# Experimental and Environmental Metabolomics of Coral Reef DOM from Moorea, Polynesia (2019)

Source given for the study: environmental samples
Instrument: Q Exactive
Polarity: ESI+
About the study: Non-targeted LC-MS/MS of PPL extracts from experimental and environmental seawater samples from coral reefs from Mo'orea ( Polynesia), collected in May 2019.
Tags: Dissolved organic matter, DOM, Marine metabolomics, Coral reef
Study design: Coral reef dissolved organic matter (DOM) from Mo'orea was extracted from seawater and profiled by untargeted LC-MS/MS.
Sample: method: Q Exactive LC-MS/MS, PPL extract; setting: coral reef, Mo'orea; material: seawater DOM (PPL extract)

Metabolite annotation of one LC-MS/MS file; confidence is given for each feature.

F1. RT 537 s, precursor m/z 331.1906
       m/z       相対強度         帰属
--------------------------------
   81.0701         26    C6H9+
   95.0855         29   C7H11+
  107.0854         24   C8H11+
  135.0804         38  C9H11O+
  171.1172         25  C13H15+
  225.1279         26 C16H17O+
  271.1686         33 C18H23O2+ (loss of C2H4O2)
  285.1851         29 C19H25O2+ (loss of CH2O2)
  313.1800         56 C20H25O3+ (loss of H2O)
  331.1906        100 C20H27O4+ (precursor)
Best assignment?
Composition C20H27O4+; not identified further.

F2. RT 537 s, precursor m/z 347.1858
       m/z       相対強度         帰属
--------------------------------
  119.0856         29   C9H11+
  123.0805         30  C8H11O+
  159.1169         30  C12H15+
  269.1539         37 C18H21O2+ (loss of C2H6O3)
  283.1696         36 C19H23O2+ (loss of CH2O2 + H2O)
  287.1646         28 C18H23O3+ (loss of C2H4O2)
  301.1803         35 C19H25O3+ (loss of CH2O2)
  315.1599         29 C19H23O4+ (loss of CH4O)
  329.1750         56 C20H25O4+ (loss of H2O)
  347.1852        100 C20H27O5+ (precursor)
What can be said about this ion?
Composition C20H27O5+; not identified further.

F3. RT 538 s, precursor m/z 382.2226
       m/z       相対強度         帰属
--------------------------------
  269.1541         30 C18H21O2+
  287.1646         51 C18H23O3+ (loss of C2H9NO3)
  301.1803         34 C19H25O3+ (loss of CH7NO3)
  305.1751         33 C18H25O4+ (loss of C2H7NO2)
  315.1594         45 C19H23O4+ (loss of CH9NO2)
  319.1910         43 C19H27O4+ (loss of CH5NO2)
  329.1748         37 C20H25O4+ (loss of 2 H2O + NH3)
  333.1701         55 C19H25O5+ (loss of CH7NO)
  347.1856        100 C20H27O5+ (loss of H2O + NH3)
  365.1964         77 C20H29O6+ (loss of NH3)
Best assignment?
C20H32NO6+; most likely C20H28O6 as [M+NH4]+. No structure assigned.

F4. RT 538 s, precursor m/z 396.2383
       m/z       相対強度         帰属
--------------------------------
  301.1801         39 C19H25O3+ (loss of C2H9NO3)
  315.1962         44 C20H27O3+ (loss of CH7NO3)
  329.1753         54 C20H25O4+ (loss of CH9NO2)
  343.1912         46 C21H27O4+ (loss of 2 H2O + NH3)
  347.1487         45
  347.1865         44 C20H27O5+ (loss of CH7NO)
  361.1637         45
  361.2015        100 C21H29O5+ (loss of H2O + NH3)
  379.1748         44
  379.2123         57 C21H31O6+ (loss of NH3)
Which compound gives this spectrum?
C21H34NO6+; most likely C21H30O6 as [M+NH4]+. No structure assigned.

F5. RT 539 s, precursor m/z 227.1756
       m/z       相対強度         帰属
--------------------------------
   83.0857          4   C6H11+
  100.1121        100  C6H14N+
  209.1651         31 C12H21N2O+ (loss of H2O)
  227.1756         49 C12H23N2O2+ (precursor)
Identity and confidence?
Composition C12H23N2O2+; not identified further.

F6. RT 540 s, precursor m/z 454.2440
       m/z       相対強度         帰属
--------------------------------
  119.0857         47   C9H11+
  299.1643         53
  341.1754         59 C21H25O4+
  345.1698         56 C20H25O5+
  359.1854         81 C21H27O5+ (loss of C2H9NO3)
  387.1802         82 C22H27O6+ (loss of CH9NO2)
  405.1949         83
  419.2074        100 C23H31O7+ (loss of H2O + NH3)
  436.2714         58
  437.2244         67
Which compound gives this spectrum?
C23H36NO8+; most likely C23H32O8 as [M+NH4]+. No structure assigned. Likely class: Prenol lipids.

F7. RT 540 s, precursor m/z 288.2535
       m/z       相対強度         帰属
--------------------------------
   88.0759        100 C4H10NO+
   95.0857          6   C7H11+
  106.0864         33 C4H12NO2+
  109.1013          6   C8H13+
  169.0867          5
  227.2009         53 C14H27O2+ (loss of C2H7NO)
  239.1286          5
  239.1636          8
  271.1523          6
  288.2564         28 C16H34NO3+ (precursor)
Best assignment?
C16H34NO3+; most likely C16H33NO3 as [M+H]+. No structure assigned. Likely class: Fatty Acyls.

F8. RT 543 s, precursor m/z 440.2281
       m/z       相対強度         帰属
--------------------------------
  271.1330         36
  285.1486         41
  313.1433         53 C19H21O4+
  331.1544         48 C19H23O5+
  345.1700         63 C20H25O5+ (loss of C2H9NO3)
  363.1826         44
  373.1635         60
  391.1752        100 C21H27O7+ (loss of CH7NO)
  405.1870         68
  423.2031         45 C22H31O8+ (loss of NH3)
What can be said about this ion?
C22H34NO8+; most likely C22H30O8 as [M+NH4]+. No structure assigned.

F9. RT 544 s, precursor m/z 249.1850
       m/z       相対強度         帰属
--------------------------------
  107.0855         13   C8H11+
  133.1012         18  C10H13+
  147.1169         22  C11H15+
  161.1326         14 C12H17+ (loss of C4H8O2)
  163.1482         25 C12H19+ (loss of C4H6O2)
  177.1638         12 C13H21+ (loss of C3H4O2)
  189.1638         27 C14H21+ (loss of C2H4O2)
  203.1796         24 C15H23+ (loss of CH2O2)
  221.1902         19 C15H25O+ (loss of CO)
  249.1849        100 C16H25O2+ (precursor)
Annotation?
Composition C16H25O2+; not identified further.

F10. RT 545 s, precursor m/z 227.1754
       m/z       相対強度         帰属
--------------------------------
   83.0857          4
  100.1121        100  C6H14N+
  209.1650         31 C12H21N2O+ (loss of H2O)
  227.1756         50 C12H23N2O2+ (precursor)
Annotation?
Composition C12H23N2O2+; not identified further.

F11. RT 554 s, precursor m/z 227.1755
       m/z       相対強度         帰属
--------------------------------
   83.0857          5   C6H11+
  100.1121        100  C6H14N+
  195.1015          2
  209.1650         31 C12H21N2O+ (loss of H2O)
  227.1756         48 C12H23N2O2+ (precursor)
Annotation?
Composition C12H23N2O2+; not identified further.

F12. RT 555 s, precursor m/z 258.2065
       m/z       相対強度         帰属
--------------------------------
   81.0701          9    C6H9+
   95.0856          8   C7H11+
  107.0856          8   C8H11+
  121.1012          6   C9H13+
  163.1482         22 C12H19+ (loss of C2H9NO3)
  173.1326          8 C13H17+ (loss of CH11NO3)
  180.1748         22 C12H22N+ (loss of C2H6O3)
  181.1588         10 C12H21O+ (loss of C2H7NO2)
  208.1697          7 C13H22NO+ (loss of CH6O2)
  226.1803        100 C13H24NO2+ (loss of CH4O)
Which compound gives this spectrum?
Composition C14H28NO3+; not identified further. Likely class: Fatty Acyls.

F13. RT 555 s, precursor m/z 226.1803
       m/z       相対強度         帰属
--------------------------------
   81.0701         24    C6H9+
   83.0857         21   C6H11+
   91.0543         27    C7H7+
   95.0856         22   C7H11+
   97.1012         14   C7H13+
  107.0856         16   C8H11+
  121.1012         16   C9H13+
  163.1484         31 C12H19+ (loss of CH5NO2)
  180.1748         61 C12H22N+ (loss of CH2O2)
  226.1805        100 C13H24NO2+ (precursor)
Identity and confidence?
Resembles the [M+H-H2O]+ spectrum of Brassylic acid (O=C(O)CCCCCCCCCCCC(=O)O, m/z 227.1642); the precursor differs by +HN -O. That gives C13H24NO2+. The formula is firmer than the structure. Co-elutes with F12, which gives this ion as a fragment: possibly formed in the source.

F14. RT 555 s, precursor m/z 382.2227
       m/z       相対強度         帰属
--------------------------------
  173.1327         29  C13H17+
  187.1481         60  C14H19+
  243.1745        100 C17H23O+
  275.2005         28 C18H27O2+
  287.1644         42 C18H23O3+ (loss of C2H9NO3)
  315.1593         39 C19H23O4+ (loss of CH9NO2)
  319.1906         27 C19H27O4+ (loss of CH5NO2)
  333.1698         75 C19H25O5+ (loss of CH7NO)
  347.1853         37 C20H27O5+ (loss of H2O + NH3)
  365.1958         33 C20H29O6+ (loss of NH3)
What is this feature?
C20H32NO6+; most likely C20H28O6 as [M+NH4]+. No structure assigned.

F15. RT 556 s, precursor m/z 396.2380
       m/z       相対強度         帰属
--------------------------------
  202.9117         44
  283.1697         43 C19H23O2+
  301.1803         51 C19H25O3+ (loss of C2H9NO3)
  319.1543         39 C18H23O5+ (loss of C3H11NO)
  329.1755         51 C20H25O4+ (loss of CH9NO2)
  347.1486         50
  347.1861         60 C20H27O5+ (loss of CH7NO)
  361.2015        100 C21H29O5+ (loss of H2O + NH3)
  379.1746         48
  379.2122         58 C21H31O6+ (loss of NH3)
Annotation?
C21H34NO6+; most likely C21H30O6 as [M+NH4]+. No structure assigned.

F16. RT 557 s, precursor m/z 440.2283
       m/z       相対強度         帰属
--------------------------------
  121.1012         47   C9H13+
  285.1489         54
  289.1803         53 C18H25O3+
  313.1436         56 C19H21O4+
  345.1700         80 C20H25O5+ (loss of C2H9NO3)
  363.1797         50 C20H27O6+ (loss of C2H7NO2)
  373.1617         59
  391.1746        100 C21H27O7+ (loss of CH7NO)
  405.1852         47
  423.1969         76
What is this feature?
C22H34NO8+; most likely C22H30O8 as [M+NH4]+. No structure assigned.

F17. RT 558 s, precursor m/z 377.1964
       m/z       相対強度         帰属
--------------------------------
  107.0856         44   C8H11+
  133.1013         43  C10H13+
  145.1012         48  C11H13+
  157.1015         46  C12H13+
  171.1170         46  C13H15+
  271.1698         42 C18H23O2+
  299.1647         62 C19H23O3+ (loss of C2H6O3)
  345.1702         58 C20H25O5+ (loss of CH4O)
  359.1854         54 C21H27O5+ (loss of H2O)
  377.1954        100 C21H29O6+ (precursor)
Best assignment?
Composition C21H29O6+; not identified further.

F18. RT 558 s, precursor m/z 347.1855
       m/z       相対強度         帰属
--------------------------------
   95.0857         29   C7H11+
  107.0856         30   C8H11+
  171.1170         29  C13H15+
  269.1540         37 C18H21O2+ (loss of C2H6O3)
  283.1696         31 C19H23O2+ (loss of CH2O2 + H2O)
  287.1646         34 C18H23O3+ (loss of C2H4O2)
  301.1801         34 C19H25O3+ (loss of CH2O2)
  315.1598         36 C19H23O4+ (loss of CH4O)
  329.1749         56 C20H25O4+ (loss of H2O)
  347.1850        100 C20H27O5+ (precursor)
What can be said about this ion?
Composition C20H27O5+; not identified further.

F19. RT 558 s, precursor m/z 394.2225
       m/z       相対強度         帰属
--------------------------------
  111.1169         45   C8H15+
  129.1274         54  C8H17O+
  207.1017         86 C12H15O3+
  299.1644         53 C19H23O3+ (loss of C2H9NO3)
  317.1751         40 C19H25O4+ (loss of C2H7NO2)
  327.1595         44 C20H23O4+ (loss of CH9NO2)
  331.1909         58 C20H27O4+ (loss of CH5NO2)
  345.1704        100 C20H25O5+ (loss of CH7NO)
  359.1855         79 C21H27O5+ (loss of H2O + NH3)
  377.1961         80 C21H29O6+ (loss of NH3)
Best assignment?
C21H32NO6+; most likely C21H28O6 as [M+NH4]+. No structure assigned.

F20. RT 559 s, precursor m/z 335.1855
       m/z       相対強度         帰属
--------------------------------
   95.0856        100   C7H11+
  109.1014         44   C8H13+
  133.1012         45  C10H13+
  257.1541         54 C17H21O2+ (loss of C2H6O3)
  261.1486         94 C16H21O3+ (loss of C3H6O2)
  275.1233         41
  303.1593         57 C18H23O4+ (loss of CH4O)
  317.1749         51 C19H25O4+ (loss of H2O)
  317.2114         64
  335.1847         65 C19H27O5+ (precursor)
Best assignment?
Composition C19H27O5+; not identified further.
